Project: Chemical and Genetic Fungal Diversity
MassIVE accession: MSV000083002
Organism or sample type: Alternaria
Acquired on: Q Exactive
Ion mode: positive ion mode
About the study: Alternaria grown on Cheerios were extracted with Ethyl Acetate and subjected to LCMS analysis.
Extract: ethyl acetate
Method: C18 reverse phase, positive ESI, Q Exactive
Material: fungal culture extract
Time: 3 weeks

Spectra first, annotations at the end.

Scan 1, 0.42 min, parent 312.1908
dominant [>50%]: 189.1018 231.1122 [C13H15N2O2+ loss of C2H11NO2] | major [15-50%]: 177.1017 [C10H13N2O+] 249.1227 [C13H17N2O3+ loss of C2H9NO] | minor [4-15%]: 86.0599 [C4H8NO+] 190.0860 207.1123 [C11H15N2O2+] 219.1126 [C12H15N2O2+ loss of C3H11NO2] 232.1152 293.2101 | trace [<4%]: 95.0851 147.0906 148.0753 190.1052 248.8994 250.1257 266.0135 294.2157
Scan 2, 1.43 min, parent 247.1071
dominant [>50%]: 145.0757 [C9H9N2+] 187.0861 [C11H11N2O+ loss of C2H4O2] | major [15-50%]: 205.0967 [C11H13N2O2+ loss of C2H2O] 223.9996 | minor [4-15%]: 95.0849 [C7H11+] 106.0860 118.0648 [C8H8N+] 146.0599 [C9H8NO+] 146.0788 151.0726 152.0750 159.1162 [C12H15+ loss of CN2O3] 177.1031 187.1472 188.0887 219.0646 224.9271 242.0096 | trace [<4%]: 81.0695 86.0961 130.0645 145.1001 163.0746 188.0693 191.0690 196.1009
Scan 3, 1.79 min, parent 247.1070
dominant [>50%]: 145.0757 [C9H9N2+] 187.0862 [C11H11N2O+ loss of C2H4O2] | major [15-50%]: 205.0971 [C11H13N2O2+ loss of C2H2O] | minor [4-15%]: 118.0649 [C8H8N+] 146.0599 [C9H8NO+] 146.0788 177.1024 [C10H13N2O+ loss of C3H2O2] 188.0893 | trace [<4%]: 86.0962 145.1003 159.1164 187.1476 188.0699 191.0702 219.0651 224.9263
Scan 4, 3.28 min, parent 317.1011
dominant [>50%]: 241.0853 [C15H13O3+ loss of C2H4O3] 299.0906 [C17H15O5+ loss of H2O] 317.1028 [C17H17O6+ precursor] | major [15-50%]: 159.0913 163.0723 181.0643 [C13H9O+] 209.0592 [C14H9O2+] 272.0798 301.1541 | minor [4-15%]: 86.0962 102.0911 123.1164 130.0649 132.0805 144.0805 153.0694 [C12H9+] 163.0385 [C9H7O3+] 170.0595 211.0759 213.0907 [C14H13O2+] 216.1224 226.0619 [C14H10O3+•] 256.0730 273.1111 [C16H17O4+ loss of CO2] 284.0678 290.0907 298.1542 300.0942
Scan 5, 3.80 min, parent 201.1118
dominant [>50%]: 95.0853 [C7H11+] 137.0958 [C9H13O+ loss of CH2O2 + H2O] | major [15-50%]: 93.0697 [C7H9+] 109.1009 [C8H13+ loss of C2H4O4] 119.0853 [C9H11+ loss of CH6O4] 129.0380 138.0435 165.0907 [C10H13O2+ loss of 2 H2O] | minor [4-15%]: 55.0181 [C3H3O+] 57.0700 67.0542 [C5H7+] 69.0334 [C4H5O+] 71.0490 [C4H7O+] 79.0541 [C6H7+] 81.0697 [C6H9+] 85.0281 [C4H5O2+] 91.0541 [C7H7+] 99.0439 [C5H7O2+] 113.0594 121.1011 [C9H13+ loss of CH4O4] 144.0545 147.0800 [C10H11O+ loss of 3 H2O] 155.0957 155.1064 [C9H15O2+ loss of CH2O2] 157.0573 161.0594 183.1033 201.1119 [C10H17O4+ precursor]
Scan 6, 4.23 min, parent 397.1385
dominant [>50%]: 283.0958 [C17H15O4+] 338.1013 [C19H16NO5+ loss of C2H5NO] | major [15-50%]: 337.1586 | minor [4-15%]: 237.0904 [C16H13O2+] 284.0995 326.1010 [C18H16NO5+ loss of C3H5NO] 339.1044 351.1325 [C20H19N2O4+ loss of CH2O2] 397.1373 [C21H21N2O6+ precursor] | trace [<4%]: 188.0699
Scan 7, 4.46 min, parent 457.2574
dominant [>50%]: 85.0646 [C5H9O+] 439.2455 [C27H35O5+ loss of H2O] 457.2558 [C27H37O6+ precursor] | major [15-50%]: 113.0594 [C6H9O2+] 131.0852 [C10H11+] 207.1164 [C16H15+] 237.1631 [C18H21+] 309.1838 [C21H25O2+] 403.2252 [C27H31O3+ loss of 3 H2O] 421.2342 440.2487 | minor [4-15%]: 67.0549 [C5H7+] 95.0489 [C6H7O+] 95.0853 [C7H11+] 121.0644 [C8H9O+] 123.0802 [C8H11O+] 133.1010 [C10H13+] 157.1009 [C12H13+] 161.0956 [C11H13O+] 175.1113 [C12H15O+] 223.1476 [C17H19+] 225.1269 [C16H17O+] 249.1266 [C18H17O+] 267.1379 [C18H19O2+] 279.1380 [C19H19O2+] 283.1690 [C19H23O2+] 315.1568 399.2150 [C24H31O5+ loss of C3H6O]
Scan 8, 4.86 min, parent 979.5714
dominant [>50%]: 483.2705 [C27H40NaO6+] 501.2810 [C27H42NaO7+] | major [15-50%]: 499.2657 [C27H40NaO7+] | minor [4-15%]: 484.2741 485.2845 [C27H42NaO6+] 500.2697 502.2848 503.2937 [C36H39O2+] | trace [<4%]: 465.2624 542.3079
Scan 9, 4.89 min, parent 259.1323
dominant [>50%]: 171.1164 [C13H15+ loss of C3H4O3] 259.1322 [C16H19O3+ precursor] | major [15-50%]: 129.0696 [C10H9+] 143.0852 [C11H11+] 161.0593 [C10H9O2+ loss of C6H10O] 199.1112 [C14H15O+ loss of C2H4O2] | minor [4-15%]: 69.0698 [C5H9+] 95.0853 [C7H11+] 131.0852 [C10H11+] 149.0593 [C9H9O2+] 156.0930 157.0645 [C11H9O+] 163.0749 [C10H11O2+ loss of C6H8O] 172.1197 175.0749 [C11H11O2+ loss of C5H8O] 227.1060 [C15H15O2+ loss of CH4O] 231.1374 [C15H19O2+ loss of CO] | trace [<4%]: 91.0540 [C7H7+] 105.0698 [C8H9+] 115.0538 [C9H7+] 117.0696 [C9H9+] 143.0488 [C10H7O+] 145.1009 [C11H13+] 157.1007 [C12H13+] 181.1009 [C14H13+ loss of C2H6O3] 189.0543 [C11H9O3+ loss of C5H10] 198.1039 200.1159
Scan 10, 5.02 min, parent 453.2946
dominant [>50%]: 231.1375 [C15H19O2+] | major [15-50%]: 114.0911 [C6H12NO+] 131.0853 [C10H11+] 133.0282 [C8H5O2+] 142.0860 [C7H12NO2+] 145.1009 [C11H13+] 160.0965 [C7H14NO3+] 213.1270 [C15H17O+] 390.2268 [C22H32NO5+ loss of C2H9NO] | minor [4-15%]: 69.0698 [C5H9+] 71.0854 [C5H11+] 72.0807 [C4H10N+] 81.0697 [C6H9+] 95.0854 [C7H11+] 107.0852 [C8H11+] 109.1010 [C8H13+] 118.0860 [C5H12NO2+] 121.1010 [C9H13+] 127.1116 [C8H15O+] 149.0594 [C9H9O2+] 161.0592 [C10H9O2+] 175.0748 [C11H11O2+] 185.1322 [C14H17+] 187.1476 [C14H19+] 195.1164 [C15H15+] 232.1410 259.1688 [C17H23O2+] 271.1691
Scan 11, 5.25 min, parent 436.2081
dominant [>50%]: 436.2079 [C24H31NNaO5+ precursor] | minor [4-15%]: 95.0853 [C7H11+] 135.0802 [C9H11O+] 163.0724 [C8H12NaO2+] 177.0879 [C9H14NaO2+] 209.1162 [C12H17O3+] | trace [<4%]: 57.0700 [C4H9+] 67.0542 [C5H7+] 69.0697 [C5H9+] 81.0698 [C6H9+] 83.0852 [C6H11+] 93.0697 [C7H9+] 107.0852 [C8H11+] 109.1012 [C8H13+] 119.0852 [C9H11+] 121.0648 [C8H9O+] 121.1006 [C9H13+] 123.1164 [C9H15+] 133.1010 [C10H13+] 135.1165 [C10H15+] 145.1004 [C11H13+] 147.1166 [C11H15+] 155.0703 [C8H11O3+] 161.1318 [C12H17+] 165.0879 [C8H14NaO2+] 189.1632 [C14H21+] 195.0987 [C9H16NaO3+] 207.0987 [C10H16NaO3+]
Scan 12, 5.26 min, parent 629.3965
dominant [>50%]: 629.3975 [C31H54N6NaO6+ precursor] | major [15-50%]: 163.0722 | minor [4-15%]: 177.0878 207.0984 239.1245 283.1503 601.4033 [C30H54N6NaO5+ loss of CO] | trace [<4%]: 208.1013 209.1141 240.1258 253.1397 301.1609 315.1767 372.2240 389.2512 391.2665 399.2357 [C20H32N4NaO3+] 445.2380 474.3089 515.3326 525.2817 543.2876 602.4073
Scan 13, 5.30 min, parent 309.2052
dominant [>50%]: 81.0697 [C6H9+] 95.0853 [C7H11+] 109.1010 [C8H13+] 291.1950 [C18H27O3+ loss of H2O] | major [15-50%]: 55.0544 [C4H7+] 67.0542 [C5H7+] 69.0698 [C5H9+] 83.0853 [C6H11+] 93.0696 [C7H9+] 95.0489 [C6H7O+] 97.0646 [C6H9O+] 105.0696 [C8H9+] 107.0853 [C8H11+] 109.0646 [C7H9O+] 113.0230 119.0852 [C9H11+] 121.1009 [C9H13+] 123.1166 [C9H15+] 133.1008 [C10H13+] 135.0800 [C9H11O+] 149.0959 [C10H13O+] 149.1322 [C11H17+] 223.1687 230.9816 241.1793 263.1999 [C17H27O2+ loss of CH2O2] 273.1839 [C18H25O2+ loss of 2 H2O] 309.2062 [C18H29O4+ precursor]
Scan 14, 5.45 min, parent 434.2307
dominant [>50%]: 91.0540 [C7H7+] 159.0800 [C11H11O+] 416.2203 [C27H30NO3+ loss of H2O] 434.2314 [C27H32NO4+ precursor] | major [15-50%]: 105.0699 [C8H9+] 107.0854 [C8H11+] 119.0853 [C9H11+] 120.0804 [C8H10N+] 121.0645 [C8H9O+] 131.0851 [C10H11+] 133.1012 [C10H13+] 135.0798 [C9H11O+] 145.1010 [C11H13+] 149.0961 [C10H13O+] 177.0897 [C11H13O2+] 200.1062 [C13H14NO+] 226.1218 [C15H16NO+] 252.1367 [C17H18NO+] 258.1478 [C16H20NO2+] 308.1638 [C20H22NO2+] 398.2104 [C27H28NO2+ loss of 2 H2O] | minor [4-15%]: 69.0335 [C4H5O+] 81.0696 [C6H9+] 95.0854 [C7H11+] 240.1373 [C16H18NO+] 264.1375 [C18H18NO+] 388.2259 [C26H30NO2+ loss of CH2O2] 417.2220
Scan 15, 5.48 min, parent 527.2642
dominant [>50%]: 95.0489 [C6H7O+] 281.1531 [C19H21O2+] 309.1839 [C21H25O2+] 405.2411 [C27H33O3+] | major [15-50%]: 67.0542 [C5H7+] 113.0594 [C6H9O2+] 189.0909 [C12H13O2+] 509.2516 [C30H37O7+ loss of H2O] | minor [4-15%]: 81.0696 [C6H9+] 85.0647 [C5H9O+] 95.0853 [C7H11+] 97.0646 [C6H9O+] 107.0852 [C8H11+] 109.0646 [C7H9O+] 119.0853 [C9H11+] 121.1011 [C9H13+] 123.0802 [C8H11O+] 137.0593 [C8H9O2+] 263.1424 [C19H19O+] 282.1575 310.1866 311.1994 [C21H27O2+] 337.1784 [C22H25O3+] 365.2099 [C24H29O3+] 387.2303 [C27H31O2+] 406.2448 423.2485 510.2547
Scan 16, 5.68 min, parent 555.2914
dominant [>50%]: 537.2808 [C30H42NaO7+ loss of H2O] 555.2910 [C30H44NaO8+ precursor] | major [15-50%]: 451.2795 [C27H40NaO4+] 469.2911 [C27H42NaO5+ loss of C3H2O3] | minor [4-15%]: 85.0646 [C5H9O+] 113.0593 [C6H9O2+] 251.1791 [C19H23+] 269.1896 [C19H25O+] 433.2687 [C27H38NaO3+] 470.2936 475.2812 [C29H40NaO4+ loss of CH4O4] 493.2911 [C29H42NaO5+ loss of CH2O3] 511.3028 [C29H44NaO6+ loss of CO2] 538.2844 | trace [<4%]: 107.0852 [C8H11+] 127.0000 [C3H4NaO4+] 157.1009 [C12H13+] 159.1165 177.0883 [C9H14NaO2+] 207.0980 452.2818 494.2955 519.2741
Scan 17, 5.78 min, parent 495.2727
dominant [>50%]: 113.0594 [C6H9O2+] 267.1736 [C19H23O+] 295.2047 [C21H27O+] 391.2619 [C27H35O2+] | major [15-50%]: 95.0489 [C6H7O+] 97.0646 [C6H9O+] 119.0852 [C9H11+] 143.0851 [C11H11+] 171.1162 [C13H15+] 297.2203 [C21H29O+] 451.2829 [C29H39O4+ loss of CO2] 495.2727 [C30H39O6+ precursor] | minor [4-15%]: 67.0542 [C5H7+] 85.0646 [C5H9O+] 123.0801 [C8H11O+] 133.1008 [C10H13+] 145.1007 [C11H13+] 159.1163 [C12H15+] 161.0956 [C11H13O+] 173.0957 [C12H13O+] 173.1319 [C13H17+] 187.1113 [C13H15O+] 249.1639 [C19H21+] 277.1943 [C21H25+] 296.2080 323.1995 [C22H27O2+] 373.2513 [C27H33O+] 392.2654
Scan 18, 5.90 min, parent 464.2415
dominant [>50%]: 91.0540 [C7H7+] 99.0438 [C5H7O2+] 120.0806 [C8H10N+] 127.0387 [C6H7O3+] 177.0879 338.2105 [C22H28NO2+] | major [15-50%]: 71.0490 [C4H7O+] 81.0697 [C6H9+] 83.0489 [C5H7O+] 85.0645 [C5H9O+] 105.0697 [C8H9+] 107.0855 [C8H11+] 119.0852 [C9H11+] 143.0852 [C11H11+] 145.1009 [C11H13+] 161.0958 [C11H13O+] 173.1321 [C13H17+] 189.0907 [C12H13O2+] 207.0982 258.1480 [C16H20NO2+] 285.1847 [C19H25O2+] 303.1948 [C19H27O3+] 320.1996 [C22H26NO+] 428.2212 [C28H30NO3+ loss of 2 H2O] 445.2910 446.2305 [C28H32NO4+ loss of H2O] | minor [4-15%]: 135.0801 [C9H11O+] 464.2366 [C28H34NO5+ precursor]
Scan 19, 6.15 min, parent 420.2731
dominant [>50%]: 135.0801 [C9H11O+] | major [15-50%]: 315.1617 333.1728 379.1776 | minor [4-15%]: 74.0963 136.0838 267.1372 334.1772 351.1830 356.1897 374.1991 | trace [<4%]: 57.0700 81.0697 107.0487 177.0882 268.1411 316.1660 380.1819
Scan 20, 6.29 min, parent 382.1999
dominant [>50%]: 191.1061 [C12H15O2+] 382.1981 [C23H28NO4+ precursor] | major [15-50%]: 135.0800 [C9H11O+] | minor [4-15%]: 56.0496 [C3H6N+] 98.0599 [C5H8NO+] 107.0487 [C7H7O+] 121.0315 161.0953 [C11H13O+] 173.0957 [C12H13O+] 177.0876 192.1098 203.1033 232.1325 [C14H18NO2+] 353.1708 | trace [<4%]: 81.0698 95.0857 109.1014 119.0856 123.0802 123.1167 137.0598 149.0592 198.1119 219.1345 269.0835 320.1832 338.1977 351.1109
Scan 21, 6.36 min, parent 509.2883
dominant [>50%]: 69.0698 [C5H9+] 93.0697 [C7H9+] 95.0854 [C7H11+] 337.2726 509.2880 [C31H41O6+ precursor] | major [15-50%]: 67.0542 [C5H7+] 81.0698 [C6H9+] 107.0851 [C8H11+] 109.1011 [C8H13+] 121.0648 [C8H9O+] 121.1007 [C9H13+] 133.1007 [C10H13+] 135.0801 [C9H11O+] 139.0749 [C8H11O2+] 145.1013 [C11H13+] 157.1012 [C12H13+] 161.0955 [C11H13O+] 177.0902 [C11H13O2+] 185.1321 [C14H17+] 203.1067 [C13H15O2+] 213.1279 [C15H17O+] 403.2617 [C28H35O2+] 431.2569 [C29H35O3+ loss of C2H6O3] 463.2831 [C30H39O4+ loss of CH2O2] 491.2782 [C31H39O5+ loss of H2O] | minor [4-15%]: 147.1167 [C11H15+] 159.1167 [C12H15+] 175.1112 [C12H15O+]
Scan 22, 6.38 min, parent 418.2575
dominant [>50%]: 135.0801 [C9H11O+] 191.1061 [C12H15O2+] 209.1168 [C12H17O3+] | major [15-50%]: 134.0961 143.0810 | minor [4-15%]: 58.0652 81.0698 [C6H9+] 95.0853 [C7H11+] 115.0863 119.0851 [C9H11+] 121.1011 [C9H13+] 147.1162 [C11H15+] 149.1321 [C11H17+] 161.0957 [C11H13O+] 173.0956 [C12H13O+] 192.1096 238.1543 251.1642 [C15H23O3+] 253.1945 [C19H25+] 304.1635 399.2764 | trace [<4%]: 86.0599 105.0697 107.0854 109.1010 135.1163 200.0916 242.0806

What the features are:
1 (312.1908): Ion C15H26N3O4+, likely [M+NH4]+ of C15H22N2O4; structure open. Likely class: Benzene and substituted derivatives.
Chance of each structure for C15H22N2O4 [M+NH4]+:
- CCOC(c1ccc(NC(C)=O)cc1)C(CO)NC(C)=O (in silico) (0.12)
- none of these (0.88)
2 (247.1071): Ion C13H15N2O3+, likely [M+H]+ of C13H14N2O3; structure open.
3 (247.1070): Ion C13H15N2O3+, likely [M+H]+ of C13H14N2O3; structure open.
4 (317.1011): Ion C17H17O6+, likely [M+H]+ of C17H16O6; structure open.
5 (201.1118): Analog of Azelaic acid (O=C(O)CCCCCCCC(=O)O); mass difference +12.0000, +C. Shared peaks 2, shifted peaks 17. That gives C10H16O4 ([M+H]+). The formula is firmer than the structure.
6 (397.1385): Tentative composition C21H21N2O6+.
7 (457.2574): Composition C27H37O6+; not identified further.
8 (979.5714): Ion C54H84NaO14+, likely [2M+Na]+ of C27H42O7; structure open. Another ion of the same compound would help confirm this.
9 (259.1323): Composition C16H19O3+; not identified further.
10 (453.2946): Ion C24H41N2O6+, likely [M+NH4]+ of C24H37NO6; structure open.
11 (436.2081): Composition C24H31NNaO5+; not identified further. Another ion of the same compound would help confirm this.
12 (629.3965): Ion C31H54N6NaO6+, likely [M+Na]+ of C31H54N6O6; structure open. Another ion of the same compound would help confirm this.
13 (309.2052): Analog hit: Muronic acid | C=C1C(=O)OC(CCCCCCCCCCCCCC(C)=O)C1C(=O)O | [M+H]+ | delta -58.0419 | -C3H6O. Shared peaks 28, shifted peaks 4. Formula C18H28O4, [M+H]+. Treat the relationship as a lead only.
14 (434.2307): Composition C27H32NO4+; not identified further. Possibly formed in the source.
15 (527.2642): Composition C30H39O8+; not identified further.
16 (555.2914): Ion C30H44NaO8+, likely [M+Na]+ of C30H44O8; structure open.
17 (495.2727): Composition C30H39O6+; not identified further. Another ion of the same compound would help confirm this.
18 (464.2415): Composition C28H34NO5+; not identified further.
Chance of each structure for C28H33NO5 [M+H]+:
- CC1=CCC(=O)OC23C(=O)NC(Cc4ccccc4)C2C(C)C2(C)OC2C3C=CCC(C)C1=O (0.09)
- cytochalasin Z17, CC1=CCC(=O)OC23C(=O)NC(Cc4ccccc4)C2C(C)=C(C)C(O)C3C=CCC(C)C1=O (0.07)
- none of these (0.84)
19 (420.2731): Ion C24H38NO5+, likely [M+NH4]+ of C24H34O5; structure open.
20 (382.1999): Composition C23H28NO4+; not identified further. Likely class: Benzene and substituted derivatives.
21 (509.2883): Composition C31H41O6+; not identified further.
22 (418.2575): Composition C24H36NO5+; not identified further.
